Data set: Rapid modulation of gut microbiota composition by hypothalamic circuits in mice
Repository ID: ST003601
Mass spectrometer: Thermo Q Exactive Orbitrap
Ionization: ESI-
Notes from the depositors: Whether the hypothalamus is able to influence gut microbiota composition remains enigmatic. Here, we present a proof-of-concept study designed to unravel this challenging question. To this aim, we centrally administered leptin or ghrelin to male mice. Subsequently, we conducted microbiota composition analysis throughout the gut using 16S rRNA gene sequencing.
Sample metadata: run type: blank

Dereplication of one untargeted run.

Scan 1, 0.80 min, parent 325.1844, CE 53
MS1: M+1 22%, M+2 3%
# medium, 5 to 20%
80.965 [HO3S-], 96.961, 299.369, 312.022
# strong, 20 to 50%
91.994, 325.184 [C18H29O3S- (precursor)]
# very strong, over 50%
79.958, 119.052, 183.013 [C8H7O3S-]
Annotation: Ion C18H29O3S-, likely [M-H]- of C18H30O3S; structure open. Class: Benzene and substituted derivatives. Estimated probability 0.96.
Ranked candidates for C18H30O3S [M-H]-: 0.14 4-dodecan-3-ylbenzenesulfonic acid, CCCCCCCCCC(CC)c1ccc(S(=O)(=O)O)cc1 | 0.05 2-dodecan-3-ylbenzenesulfonic acid, CCCCCCCCCC(CC)c1ccccc1S(=O)(=O)O | 0.05 4-dodecan-2-ylbenzenesulfonic acid, CCCCCCCCCCC(C)c1ccc(S(=O)(=O)O)cc1 | 0.76 none of these

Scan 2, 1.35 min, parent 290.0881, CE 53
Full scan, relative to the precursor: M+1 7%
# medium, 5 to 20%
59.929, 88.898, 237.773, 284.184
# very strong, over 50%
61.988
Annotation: The ion is C11H16NO8-. Estimated probability 0.98.

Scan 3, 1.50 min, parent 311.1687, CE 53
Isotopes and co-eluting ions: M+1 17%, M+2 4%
# weak, up to 5%
170.005, 184.021
# medium, 5 to 20%
133.067, 197.029 [C9H9O3S-]
# strong, 20 to 50%
79.958
# very strong, over 50%
119.052, 183.013 [C8H7O3S-], 311.169 [C17H27O3S- (precursor)]
Annotation: Ion C17H27O3S-, likely [M-H]- of C17H28O3S; structure open. Estimated probability 0.99.
Ranked candidates for C17H28O3S [M-H]-: 0.14 4-undecan-3-ylbenzenesulfonic acid, CCCCCCCCC(CC)c1ccc(S(=O)(=O)O)cc1 | 0.08 4-undecan-2-ylbenzenesulfonic acid, CCCCCCCCCC(C)c1ccc(S(=O)(=O)O)cc1 | 0.78 none of these

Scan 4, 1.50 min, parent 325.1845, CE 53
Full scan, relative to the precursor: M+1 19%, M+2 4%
# weak, up to 5%
170.005, 184.021
# medium, 5 to 20%
133.067, 197.029 [C9H9O3S-]
# very strong, over 50%
79.958, 119.052, 183.013 [C8H7O3S-], 325.185 [C18H29O3S- (precursor)]
Annotation: Ion C18H29O3S-, likely [M-H]- of C18H30O3S; structure open. Class: Benzene and substituted derivatives. Estimated probability 0.99.
Ranked candidates for C18H30O3S [M-H]-: 0.14 4-dodecan-3-ylbenzenesulfonic acid, CCCCCCCCCC(CC)c1ccc(S(=O)(=O)O)cc1 | 0.05 2-dodecan-3-ylbenzenesulfonic acid, CCCCCCCCCC(CC)c1ccccc1S(=O)(=O)O | 0.05 4-dodecan-2-ylbenzenesulfonic acid, CCCCCCCCCCC(C)c1ccc(S(=O)(=O)O)cc1 | 0.76 none of these

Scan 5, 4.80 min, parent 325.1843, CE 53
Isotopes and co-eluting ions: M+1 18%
# medium, 5 to 20%
113.935
# strong, 20 to 50%
325.185 [C18H29O3S- (precursor)]
# very strong, over 50%
79.958, 119.052, 183.013 [C8H7O3S-]
Annotation: Ion C18H29O3S-, likely [M-H]- of C18H30O3S; structure open. Class: Benzene and substituted derivatives. Estimated probability 0.97.
Ranked candidates for C18H30O3S [M-H]-: 0.14 4-dodecan-3-ylbenzenesulfonic acid, CCCCCCCCCC(CC)c1ccc(S(=O)(=O)O)cc1 | 0.05 2-dodecan-3-ylbenzenesulfonic acid, CCCCCCCCCC(CC)c1ccccc1S(=O)(=O)O | 0.05 4-dodecan-2-ylbenzenesulfonic acid, CCCCCCCCCCC(C)c1ccc(S(=O)(=O)O)cc1 | 0.76 none of these
